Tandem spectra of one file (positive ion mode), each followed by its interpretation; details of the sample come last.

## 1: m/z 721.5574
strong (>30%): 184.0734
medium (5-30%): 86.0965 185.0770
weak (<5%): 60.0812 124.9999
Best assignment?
No confident match or formula. RT 1250 s.

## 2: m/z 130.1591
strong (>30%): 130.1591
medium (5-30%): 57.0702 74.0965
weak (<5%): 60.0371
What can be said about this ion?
Ion formula C8H20N+; adduct and structure open. (p = 1.00). RT 1252 s.
Peaks: 130.1591 C8H20N+ precursor; 74.0965 C4H12N+ (loss of C4H8); 57.0702 C4H9+ (loss of C4H11N)

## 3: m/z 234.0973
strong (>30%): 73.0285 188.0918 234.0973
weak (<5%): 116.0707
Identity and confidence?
Ion formula C9H16NO6+; adduct and structure open. Class: Carboxylic acids and derivatives. (p = 0.99). RT 1253 s.
Structure candidates for C9H15NO6 [M+H]+, most likely first: 2-[bis(2-formyloxyethyl)amino]ethyl formate, O=COCCN(CCOC=O)CCOC=O 42%; 3-[bis(2-formyloxyethyl)amino]propanoic acid, O=COCCN(CCOC=O)CCC(=O)O 5%; 3-[bis(2-carboxyethyl)amino]propanoic acid, O=C(O)CCN(CCC(=O)O)CCC(=O)O 4%; not listed 49%
Peaks: 234.0973 C9H16NO6+ precursor; 188.0918 C8H14NO4+ (loss of CH2O2); 73.0285 C3H5O2+

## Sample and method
Instrument: Q Exactive HF
Preparation in this study: Untargeted LC-MS on Q Exactive HF with data-dependent acquisition, reversed-phase and HILIC, positive mode.
This injection: run type: pooled QC; method: reversed-phase LC, positive mode, DDA
Project: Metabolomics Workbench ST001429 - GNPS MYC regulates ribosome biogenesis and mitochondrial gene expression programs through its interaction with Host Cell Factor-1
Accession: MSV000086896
